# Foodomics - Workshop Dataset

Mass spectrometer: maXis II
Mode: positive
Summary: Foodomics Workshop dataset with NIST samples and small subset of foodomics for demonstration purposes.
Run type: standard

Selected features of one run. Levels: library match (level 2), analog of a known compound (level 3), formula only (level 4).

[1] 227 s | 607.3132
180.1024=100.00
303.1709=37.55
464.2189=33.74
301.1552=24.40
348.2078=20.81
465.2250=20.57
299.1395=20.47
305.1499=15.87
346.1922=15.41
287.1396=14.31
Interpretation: Likely formula C33H42N4O7 ([M+H]+, ion C33H43N4O7+). (p = 0.93).
Peaks:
- 180.1024: C10H14NO2+
- 287.1396: C16H19N2O3+
- 299.1395: C17H19N2O3+
- 301.1552: C17H21N2O3+
- 303.1709: C17H23N2O3+
- 305.1499: C16H21N2O4+
- 346.1922: C22H24N3O+
- 348.2078: C22H26N3O+
- 464.2189: C26H30N3O5+

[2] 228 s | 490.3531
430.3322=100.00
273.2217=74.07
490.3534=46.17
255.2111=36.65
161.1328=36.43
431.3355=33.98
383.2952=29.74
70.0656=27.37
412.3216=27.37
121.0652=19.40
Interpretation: The ion is C29H48NO5+. Likely class: Steroids and steroid derivatives. (p = 1.00).
Peaks:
- 70.0656: C4H8N+
- 121.0652: C8H9O+
- 161.1328: C12H17+
- 255.2111: C19H27+
- 273.2217: C19H29O+
- 383.2952: C26H39O2+
- 412.3216: C27H42NO2+
- 430.3322: C27H44NO3+
- 490.3534: C29H48NO5+ (precursor)

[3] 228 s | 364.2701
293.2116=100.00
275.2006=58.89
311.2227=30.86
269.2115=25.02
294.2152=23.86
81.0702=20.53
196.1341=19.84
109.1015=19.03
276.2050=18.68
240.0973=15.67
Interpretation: Likely formula C18H34O6 ([M+NH4]+, ion C18H38NO6+). (p = 0.95).
Peaks:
- 81.0702: C6H9+
- 109.1015: C8H13+
- 196.1341: C11H18NO2+
- 269.2115: C16H29O3+
- 275.2006: C18H27O2+
- 293.2116: C18H29O3+
- 311.2227: C18H31O4+

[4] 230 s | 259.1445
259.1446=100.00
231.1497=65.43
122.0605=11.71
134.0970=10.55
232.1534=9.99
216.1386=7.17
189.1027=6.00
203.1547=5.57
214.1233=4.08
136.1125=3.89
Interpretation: The ion is C15H19N2O2+. (p = 1.00).
Peaks:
- 122.0605: C7H8NO+
- 134.0970: C9H12N+
- 136.1125: C9H14N+
- 189.1027: C11H13N2O+
- 203.1547: C13H19N2+
- 214.1233: C14H16NO+
- 216.1386: C14H18NO+
- 231.1497: C14H19N2O+
- 259.1446: C15H19N2O2+ (precursor)

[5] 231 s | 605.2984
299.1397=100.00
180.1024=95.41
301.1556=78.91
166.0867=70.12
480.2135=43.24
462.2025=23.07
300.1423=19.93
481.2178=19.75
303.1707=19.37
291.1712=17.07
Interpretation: Likely formula C33H40N4O7 ([M+H]+, ion C33H41N4O7+). Likely class: Tetrapyrroles and derivatives. (p = 0.95).
Peaks:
- 166.0867: C9H12NO2+
- 180.1024: C10H14NO2+
- 291.1712: C16H23N2O3+
- 299.1397: C17H19N2O3+
- 301.1556: C17H21N2O3+
- 303.1707: C17H23N2O3+
- 462.2025: C26H28N3O5+
- 480.2135: C26H30N3O6+

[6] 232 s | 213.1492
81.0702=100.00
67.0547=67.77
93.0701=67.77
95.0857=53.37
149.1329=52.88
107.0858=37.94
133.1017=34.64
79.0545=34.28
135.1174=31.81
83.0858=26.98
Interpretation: The ion is C12H21O3+. (p = 1.00).
Peaks:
- 67.0547: C5H7+
- 79.0545: C6H7+
- 81.0702: C6H9+
- 83.0858: C6H11+
- 93.0701: C7H9+
- 95.0857: C7H11+
- 107.0858: C8H11+
- 133.1017: C10H13+
- 135.1174: C10H15+
- 149.1329: C11H17+

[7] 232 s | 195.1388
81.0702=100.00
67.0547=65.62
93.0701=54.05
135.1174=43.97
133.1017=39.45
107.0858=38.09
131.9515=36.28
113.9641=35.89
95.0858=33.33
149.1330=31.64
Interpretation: The ion is C12H19O2+. (p = 1.00).
Peaks:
- 67.0547: C5H7+
- 81.0702: C6H9+
- 93.0701: C7H9+
- 95.0858: C7H11+
- 107.0858: C8H11+
- 133.1017: C10H13+
- 135.1174: C10H15+
- 149.1330: C11H17+

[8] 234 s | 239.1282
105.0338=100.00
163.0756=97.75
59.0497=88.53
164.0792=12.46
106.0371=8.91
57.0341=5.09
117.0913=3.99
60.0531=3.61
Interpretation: Likely formula C13H18O4 ([M+H]+, ion C13H19O4+). Likely class: Benzene and substituted derivatives. (p = 0.98).
Chance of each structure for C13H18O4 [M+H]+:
- 1-(1-hydroxypropan-2-yloxy)propan-2-yl benzoate, CC(CO)OCC(C)OC(=O)c1ccccc1, p=5%
- 3-(3-hydroxypropoxy)propyl benzoate, O=C(OCCCOCCCO)c1ccccc1, p=4%
- 1-(2-hydroxypropoxy)propan-2-yl benzoate, CC(O)COCC(C)OC(=O)c1ccccc1, p=3%
- not listed, p=88%
Peaks:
- 57.0341: C3H5O+
- 59.0497: C3H7O+
- 105.0338: C7H5O+
- 163.0756: C10H11O2+

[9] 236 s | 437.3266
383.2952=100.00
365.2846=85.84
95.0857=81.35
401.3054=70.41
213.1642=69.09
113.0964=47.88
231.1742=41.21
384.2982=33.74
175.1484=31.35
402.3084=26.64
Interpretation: Likely formula C26H44O5 ([M+H]+, ion C26H45O5+). (p = 0.78).
Peaks:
- 95.0857: C7H11+
- 113.0964: C7H13O+
- 175.1484: C13H19+
- 213.1642: C16H21+
- 231.1742: C16H23O+
- 365.2846: C26H37O+
- 383.2952: C26H39O2+
- 401.3054: C26H41O3+

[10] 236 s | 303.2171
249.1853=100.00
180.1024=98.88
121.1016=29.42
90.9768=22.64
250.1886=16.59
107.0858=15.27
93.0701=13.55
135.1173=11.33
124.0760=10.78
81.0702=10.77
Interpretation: Likely formula C16H30O5 ([M+H]+, ion C16H31O5+). Likely class: Fatty Acyls. (p = 0.96).
Peaks:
- 81.0702: C6H9+
- 93.0701: C7H9+
- 107.0858: C8H11+
- 121.1016: C9H13+
- 135.1173: C10H15+
- 249.1853: C16H25O2+

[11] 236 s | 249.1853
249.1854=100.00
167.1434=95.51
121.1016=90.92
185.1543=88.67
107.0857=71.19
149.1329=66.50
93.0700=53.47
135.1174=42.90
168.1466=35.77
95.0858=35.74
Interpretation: The ion is C16H25O2+. (p = 0.99) May be an in-source fragment of 10.
Peaks:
- 93.0700: C7H9+
- 95.0858: C7H11+
- 107.0857: C8H11+
- 121.1016: C9H13+
- 135.1174: C10H15+
- 149.1329: C11H17+
- 167.1434: C11H19O+
- 185.1543: C11H21O2+
- 249.1854: C16H25O2+ (precursor)

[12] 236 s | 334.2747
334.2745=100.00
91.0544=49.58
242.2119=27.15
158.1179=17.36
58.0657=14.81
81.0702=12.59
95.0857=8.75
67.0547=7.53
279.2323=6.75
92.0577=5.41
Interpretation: Likely formula C21H36NO2 ([M]+, ion C21H36NO2+). (p = 0.94).
Chance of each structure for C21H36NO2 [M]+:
- C[N+](C)(CCCCCCCCCCCC(=O)O)Cc1ccccc1 (in silico), p=10%
- CCCCCCOC(=O)CCCCC[N+](C)(C)Cc1ccccc1 (in silico), p=5%
- not listed, p=85%
Peaks:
- 58.0657: C3H8N+
- 67.0547: C5H7+
- 81.0702: C6H9+
- 91.0544: C7H7+
- 95.0857: C7H11+
- 158.1179: C8H16NO2+
- 242.2119: C14H28NO2+
- 279.2323: C18H31O2+
- 334.2745: C21H36NO2+ (precursor)

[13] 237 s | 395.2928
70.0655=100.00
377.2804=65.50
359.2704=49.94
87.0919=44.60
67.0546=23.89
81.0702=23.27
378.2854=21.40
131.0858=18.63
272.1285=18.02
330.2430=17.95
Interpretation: The ion is C22H39N2O4+. (p = 0.97).
Peaks:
- 67.0546: C5H7+
- 70.0655: C4H8N+
- 81.0702: C6H9+
- 87.0919: C4H11N2+
- 131.0858: C10H11+
- 330.2430: C21H32NO2+
- 359.2704: C22H35N2O2+
- 377.2804: C22H37N2O3+

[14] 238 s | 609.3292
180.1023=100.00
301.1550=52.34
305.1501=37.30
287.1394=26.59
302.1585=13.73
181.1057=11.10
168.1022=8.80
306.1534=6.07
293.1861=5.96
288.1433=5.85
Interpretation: The ion is C33H45N4O7+. Likely class: Tetrapyrroles and derivatives. (p = 0.97).
Peaks:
- 168.1022: C9H14NO2+
- 180.1023: C10H14NO2+
- 287.1394: C16H19N2O3+
- 293.1861: C16H25N2O3+
- 301.1550: C17H21N2O3+
- 305.1501: C16H21N2O4+

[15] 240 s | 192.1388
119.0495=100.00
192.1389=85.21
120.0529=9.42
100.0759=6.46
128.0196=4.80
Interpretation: The ion is C12H18NO+. Likely class: Benzene and substituted derivatives. (p = 1.00).
Peaks:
- 100.0759: C5H10NO+
- 119.0495: C8H7O+
- 192.1389: C12H18NO+ (precursor)

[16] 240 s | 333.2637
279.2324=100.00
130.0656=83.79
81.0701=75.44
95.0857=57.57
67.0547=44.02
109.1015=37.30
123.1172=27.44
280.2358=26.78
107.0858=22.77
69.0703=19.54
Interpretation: Likely formula C18H36O5 ([M+H]+, ion C18H37O5+). (p = 0.96).
Chance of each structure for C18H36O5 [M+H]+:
- CCCCCC(O)C(O)CC(O)CCCCCCCCC(=O)O (in silico), p=5%
- 9,10,13-trihydroxystearic acid, CCCCCC(O)CCC(O)C(O)CCCCCCCC(=O)O, p=4%
- 9,12,13-trihydroxyoctadecanoic acid, CCCCCC(O)C(O)CCC(O)CCCCCCCC(=O)O (in silico), p=3%
- not listed, p=88%
Peaks:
- 67.0547: C5H7+
- 69.0703: C5H9+
- 81.0701: C6H9+
- 95.0857: C7H11+
- 107.0858: C8H11+
- 109.1015: C8H13+
- 123.1172: C9H15+
- 279.2324: C18H31O2+

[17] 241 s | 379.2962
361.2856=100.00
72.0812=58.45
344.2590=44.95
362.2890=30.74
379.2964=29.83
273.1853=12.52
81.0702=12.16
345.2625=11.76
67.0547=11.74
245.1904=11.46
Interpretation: Likely formula C22H38N2O3 ([M+H]+, ion C22H39N2O3+). (p = 0.89).
Peaks:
- 67.0547: C5H7+
- 72.0812: C4H10N+
- 81.0702: C6H9+
- 245.1904: C17H25O+
- 344.2590: C22H34NO2+
- 361.2856: C22H37N2O2+
- 379.2964: C22H39N2O3+ (precursor)

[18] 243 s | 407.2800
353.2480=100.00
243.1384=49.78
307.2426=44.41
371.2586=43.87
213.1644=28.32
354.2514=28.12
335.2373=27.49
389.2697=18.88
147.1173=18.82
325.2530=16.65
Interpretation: 3-alpha-7-beta-12-keto, C24H38O5, [M+H]+, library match (level 2). SMILES CC(CCC(=O)O)C1CCC2C3C(O)CC4CC(O)CCC4(C)C3CC(=O)C12C.
Peaks:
- 147.1173: C11H15+
- 213.1644: C16H21+
- 307.2426: C23H31+
- 325.2530: C23H33O+
- 335.2373: C24H31O+
- 353.2480: C24H33O2+
- 371.2586: C24H35O3+
- 389.2697: C24H37O4+

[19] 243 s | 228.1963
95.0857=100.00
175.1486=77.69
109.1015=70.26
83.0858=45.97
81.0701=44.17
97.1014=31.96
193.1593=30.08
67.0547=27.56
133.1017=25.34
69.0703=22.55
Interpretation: The ion is C13H26NO2+. (p = 1.00).
Peaks:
- 67.0547: C5H7+
- 69.0703: C5H9+
- 81.0701: C6H9+
- 83.0858: C6H11+
- 95.0857: C7H11+
- 97.1014: C7H13+
- 109.1015: C8H13+
- 133.1017: C10H13+
- 175.1486: C13H19+
- 193.1593: C13H21O+

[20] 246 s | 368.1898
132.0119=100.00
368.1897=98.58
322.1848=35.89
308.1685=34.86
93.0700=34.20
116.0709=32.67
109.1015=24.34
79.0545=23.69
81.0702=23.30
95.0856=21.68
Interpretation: Likely formula C19H29NO4S ([M+H]+, ion C19H30NO4S+). (p = 0.88).
Peaks:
- 79.0545: C6H7+
- 81.0702: C6H9+
- 93.0700: C7H9+
- 95.0856: C7H11+
- 109.1015: C8H13+
- 116.0709: C5H10NO2+
- 132.0119: C4H6NO2S+
- 308.1685: C17H26NO2S+
- 322.1848: C18H28NO2S+
- 368.1897: C19H30NO4S+ (precursor)

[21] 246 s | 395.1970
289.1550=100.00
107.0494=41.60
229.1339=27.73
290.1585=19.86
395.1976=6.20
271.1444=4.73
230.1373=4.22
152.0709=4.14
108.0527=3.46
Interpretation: Likely formula C23H26N2O4 ([M+H]+, ion C23H27N2O4+). (p = 0.98).
Peaks:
- 107.0494: C7H7O+
- 152.0709: C8H10NO2+
- 229.1339: C14H17N2O+
- 271.1444: C16H19N2O2+
- 289.1550: C16H21N2O3+
- 395.1976: C23H27N2O4+ (precursor)

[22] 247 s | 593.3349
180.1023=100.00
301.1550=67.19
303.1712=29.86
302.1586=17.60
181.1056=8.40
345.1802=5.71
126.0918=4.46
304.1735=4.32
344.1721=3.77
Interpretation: Likely formula C33H44N4O6 ([M+H]+, ion C33H45N4O6+). (p = 0.95).
Chance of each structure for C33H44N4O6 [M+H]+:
- Urobilinogen, CCC1=C(C)C(Cc2[nH]c(Cc3[nH]c(CC4NC(=O)C(C)=C4CC)c(C)c3CCC(=O)O)c(CCC(=O)O)c2C)NC1=O, p=30%
- not listed, p=70%
Peaks:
- 126.0918: C7H12NO+
- 180.1023: C10H14NO2+
- 301.1550: C17H21N2O3+
- 303.1712: C17H23N2O3+

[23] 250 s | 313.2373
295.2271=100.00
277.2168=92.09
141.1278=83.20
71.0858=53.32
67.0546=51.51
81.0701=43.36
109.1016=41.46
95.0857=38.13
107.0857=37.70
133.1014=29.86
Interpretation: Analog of FA 18:3;O; mass difference +18.0106, +H2O. That gives C18H33O4+. The link is tentative.
Peaks:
- 67.0546: C5H7+
- 71.0858: C5H11+
- 81.0701: C6H9+
- 95.0857: C7H11+
- 107.0857: C8H11+
- 109.1016: C8H13+
- 133.1014: C10H13+
- 141.1278: C9H17O+
- 277.2168: C18H29O2+
- 295.2271: C18H31O3+

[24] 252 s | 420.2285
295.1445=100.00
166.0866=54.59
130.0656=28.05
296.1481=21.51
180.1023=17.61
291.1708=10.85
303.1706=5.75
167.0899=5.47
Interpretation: Best ion formula, uncertain: C25H30N3O3+. (p = 0.61).
Peaks:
- 130.0656: C9H8N+
- 166.0866: C9H12NO2+
- 180.1023: C10H14NO2+
- 291.1708: C16H23N2O3+
- 295.1445: C18H19N2O2+
- 303.1706: C17H23N2O3+

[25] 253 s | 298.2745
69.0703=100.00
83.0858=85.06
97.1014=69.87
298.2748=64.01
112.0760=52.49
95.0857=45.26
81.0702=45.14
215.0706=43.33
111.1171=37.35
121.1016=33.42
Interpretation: The ion is C18H36NO2+. (p = 1.00).
Peaks:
- 69.0703: C5H9+
- 81.0702: C6H9+
- 83.0858: C6H11+
- 95.0857: C7H11+
- 97.1014: C7H13+
- 111.1171: C8H15+
- 121.1016: C9H13+
- 298.2748: C18H36NO2+ (precursor)

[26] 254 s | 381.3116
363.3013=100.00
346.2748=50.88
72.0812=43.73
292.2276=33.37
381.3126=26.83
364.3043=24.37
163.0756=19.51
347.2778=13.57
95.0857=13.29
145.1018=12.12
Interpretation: Likely formula C22H40N2O3 ([M+H]+, ion C22H41N2O3+). (p = 0.90).
Peaks:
- 72.0812: C4H10N+
- 95.0857: C7H11+
- 145.1018: C11H13+
- 163.0756: C10H11O2+
- 292.2276: C18H30NO2+
- 346.2748: C22H36NO2+
- 363.3013: C22H39N2O2+
- 381.3126: C22H41N2O3+ (precursor)

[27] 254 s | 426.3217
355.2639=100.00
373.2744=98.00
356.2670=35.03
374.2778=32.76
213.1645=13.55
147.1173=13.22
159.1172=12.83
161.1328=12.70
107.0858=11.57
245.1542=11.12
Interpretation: [M+NH4]+ of C24H40O5: cholic acid, CC(CCC(=O)O)C1CCC2C3C(O)CC4CC(O)CCC4(C)C3CC(O)C12C, or an isomer much like it. (p = 0.98).
Chance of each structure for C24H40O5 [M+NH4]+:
- cholic acid, CC(CCC(=O)O)C1CCC2C3C(O)CC4CC(O)CCC4(C)C3CC(O)C12C, p=45%
- Muricholic acid, CC(CCC(=O)O)C1CCC2C3C(O)C(O)C4CC(O)CCC4(C)C3CCC12C, p=10%
- CC(CCC(=O)O)C1C(O)CC2C3C(O)CC4CCCCC4(C)C3CC(O)C21C, p=7%
- CC(CCC(=O)O)C1CC(O)C2C3CCC4CC(O)CCC4(C)C3C(O)CC12C, p=5%
- 1,3,12-Trihydroxycholan-24-oic acid, CC(CCC(=O)O)C1CCC2C3CCC4CC(O)CC(O)C4(C)C3CC(O)C12C, p=4%
- not listed, p=29%
Peaks:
- 107.0858: C8H11+
- 147.1173: C11H15+
- 159.1172: C12H15+
- 161.1328: C12H17+
- 213.1645: C16H21+
- 355.2639: C24H35O2+
- 373.2744: C24H37O3+

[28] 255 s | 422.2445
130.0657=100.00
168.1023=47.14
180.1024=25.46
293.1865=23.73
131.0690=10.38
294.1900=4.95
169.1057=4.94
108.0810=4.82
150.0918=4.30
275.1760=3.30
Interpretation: The ion is C25H32N3O3+. (p = 0.94).
Peaks:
- 108.0810: C7H10N+
- 130.0657: C9H8N+
- 150.0918: C9H12NO+
- 168.1023: C9H14NO2+
- 180.1024: C10H14NO2+
- 293.1865: C16H25N2O3+

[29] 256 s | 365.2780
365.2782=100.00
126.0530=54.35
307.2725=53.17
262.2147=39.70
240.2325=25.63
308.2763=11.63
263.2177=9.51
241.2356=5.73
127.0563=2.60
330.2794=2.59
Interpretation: [M+Na]+ of C19H38N2O3: Lauramidopropyl betaine, CCCCCCCCCCCC(=O)NCCC[N+](C)(C)CC(=O)[O-], or an isomer much like it. (p = 0.91).
Chance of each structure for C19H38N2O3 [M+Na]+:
- Lauramidopropyl betaine, CCCCCCCCCCCC(=O)NCCC[N+](C)(C)CC(=O)[O-], p=91%
- not listed, p=9%
Peaks:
- 126.0530: C4H9NNaO2+
- 240.2325: C15H30NO+
- 262.2147: C15H29NNaO+
- 307.2725: C17H36N2NaO+
- 365.2782: C19H38N2NaO3+ (precursor)

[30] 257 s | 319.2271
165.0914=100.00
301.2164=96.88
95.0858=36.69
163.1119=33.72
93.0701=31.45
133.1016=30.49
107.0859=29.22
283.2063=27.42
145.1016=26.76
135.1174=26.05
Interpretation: The ion is C20H31O3+. (p = 1.00).
Peaks:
- 93.0701: C7H9+
- 95.0858: C7H11+
- 107.0859: C8H11+
- 133.1016: C10H13+
- 135.1174: C10H15+
- 145.1016: C11H13+
- 163.1119: C11H15O+
- 165.0914: C10H13O2+
- 283.2063: C20H27O+
- 301.2164: C20H29O2+

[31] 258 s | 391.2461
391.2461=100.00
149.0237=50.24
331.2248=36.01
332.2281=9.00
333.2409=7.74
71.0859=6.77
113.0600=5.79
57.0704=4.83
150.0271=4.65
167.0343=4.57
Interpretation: Likely formula C21H36O5 ([M+Na]+, ion C21H36NaO5+). (p = 0.91).
Chance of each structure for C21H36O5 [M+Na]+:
- 1,2r-diacetoxy-4r-hydroxy-n-heptadeca-16-yne, C#CCCCCCCCCCCCC(O)CC(COC(C)=O)OC(C)=O, p=10%
- [(2R,4R)-2-acetyloxy-1-hydroxyheptadec-16-yn-4-yl] acetate, C#CCCCCCCCCCCCC(CC(CO)OC(C)=O)OC(C)=O, p=10%
- 1,4r-diacetoxy-2r-hydroxy-n-heptadec-16-yne, C#CCCCCCCCCCCCC(CC(O)COC(C)=O)OC(C)=O, p=4%
- not listed, p=76%
Peaks:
- 57.0704: C4H9+
- 71.0859: C5H11+
- 113.0600: C6H9O2+
- 149.0237: C8H5O3+
- 167.0343: C8H7O4+
- 331.2248: C19H32NaO3+
- 333.2409: C19H34NaO3+
- 391.2461: C21H36NaO5+ (precursor)

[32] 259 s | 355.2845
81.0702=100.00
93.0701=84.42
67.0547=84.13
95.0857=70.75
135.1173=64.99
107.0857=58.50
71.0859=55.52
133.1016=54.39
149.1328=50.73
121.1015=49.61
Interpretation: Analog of MG 18:3; mass difference +2.0157, +H2. Ion C21H39O4+, neutral C21H38O4. The scaffold is a hypothesis.
Peaks:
- 67.0547: C5H7+
- 71.0859: C5H11+
- 81.0702: C6H9+
- 93.0701: C7H9+
- 95.0857: C7H11+
- 107.0857: C8H11+
- 121.1015: C9H13+
- 133.1016: C10H13+
- 135.1173: C10H15+
- 149.1328: C11H17+

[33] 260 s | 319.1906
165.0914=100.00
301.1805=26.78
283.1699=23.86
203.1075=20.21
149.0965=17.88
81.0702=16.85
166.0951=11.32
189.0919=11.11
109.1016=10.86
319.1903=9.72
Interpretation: The ion is C19H27O4+. (p = 1.00).
Peaks:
- 81.0702: C6H9+
- 109.1016: C8H13+
- 149.0965: C10H13O+
- 165.0914: C10H13O2+
- 189.0919: C12H13O2+
- 203.1075: C13H15O2+
- 283.1699: C19H23O2+
- 301.1805: C19H25O3+
- 319.1903: C19H27O4+ (precursor)

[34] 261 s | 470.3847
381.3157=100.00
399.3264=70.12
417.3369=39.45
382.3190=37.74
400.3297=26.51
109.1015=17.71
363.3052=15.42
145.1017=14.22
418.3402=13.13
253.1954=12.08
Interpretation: Likely formula C27H48O5 ([M+NH4]+, ion C27H52NO5+). (p = 0.99).
Chance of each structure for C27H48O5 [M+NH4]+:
- 5beta-Bufol, CC(CCCC(C)(O)CO)C1CCC2C3C(O)CC4CC(O)CCC4(C)C3CC(O)C12C, p=14%
- 5b-Cholestane-3a,7a,12a,24,25-pentol, CC(CCC(O)C(C)(C)O)C1CCC2C3C(O)CC4CC(O)CCC4(C)C3CC(O)C12C, p=8%
- 5b-Cholestane-3a,7a,12a,23R,25-pentol, CC(CC(O)CC(C)(C)O)C1CCC2C3C(O)CC4CC(O)CCC4(C)C3CC(O)C12C, p=5%
- 5beta-cholestane-3alpha,7alpha,12alpha,24,26-pentol, CC(CO)C(O)CCC(C)C1CCC2C3C(O)CC4CC(O)CCC4(C)C3CC(O)C12C, p=4%
- not listed, p=69%
Peaks:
- 109.1015: C8H13+
- 145.1017: C11H13+
- 253.1954: C19H25+
- 381.3157: C27H41O+
- 399.3264: C27H43O2+
- 417.3369: C27H45O3+

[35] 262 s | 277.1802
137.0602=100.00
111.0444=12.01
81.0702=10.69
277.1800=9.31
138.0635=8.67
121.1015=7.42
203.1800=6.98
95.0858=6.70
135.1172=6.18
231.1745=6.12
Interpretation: The ion is C17H25O3+. (p = 1.00).
Peaks:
- 81.0702: C6H9+
- 95.0858: C7H11+
- 111.0444: C6H7O2+
- 121.1015: C9H13+
- 135.1172: C10H15+
- 137.0602: C8H9O2+
- 203.1800: C15H23+
- 231.1745: C16H23O+
- 277.1800: C17H25O3+ (precursor)

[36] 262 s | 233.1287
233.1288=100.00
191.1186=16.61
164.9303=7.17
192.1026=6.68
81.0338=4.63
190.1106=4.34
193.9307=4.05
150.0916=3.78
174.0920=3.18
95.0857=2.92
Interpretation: The ion is C13H17N2O2+. (p = 0.99).
Peaks:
- 81.0338: C5H5O+
- 95.0857: C7H11+
- 150.0916: C9H12NO+
- 174.0920: C11H12NO+
- 190.1106: C11H14N2O+•
- 191.1186: C11H15N2O+
- 192.1026: C11H14NO2+
- 233.1288: C13H17N2O2+ (precursor)

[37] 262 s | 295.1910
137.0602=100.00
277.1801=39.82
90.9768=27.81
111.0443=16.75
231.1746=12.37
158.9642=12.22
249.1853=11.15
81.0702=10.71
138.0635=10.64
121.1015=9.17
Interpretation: The ion is C17H27O4+. (p = 0.99).
Peaks:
- 81.0702: C6H9+
- 111.0443: C6H7O2+
- 121.1015: C9H13+
- 137.0602: C8H9O2+
- 231.1746: C16H23O+
- 249.1853: C16H25O2+
- 277.1801: C17H25O3+

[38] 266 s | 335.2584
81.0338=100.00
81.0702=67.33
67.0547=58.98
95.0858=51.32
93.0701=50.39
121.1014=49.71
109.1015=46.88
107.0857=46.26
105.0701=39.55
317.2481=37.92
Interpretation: The ion is C21H35O3+. (p = 0.99).
Peaks:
- 67.0547: C5H7+
- 81.0338: C5H5O+
- 81.0702: C6H9+
- 93.0701: C7H9+
- 95.0858: C7H11+
- 105.0701: C8H9+
- 107.0857: C8H11+
- 109.1015: C8H13+
- 121.1014: C9H13+
- 317.2481: C21H33O2+
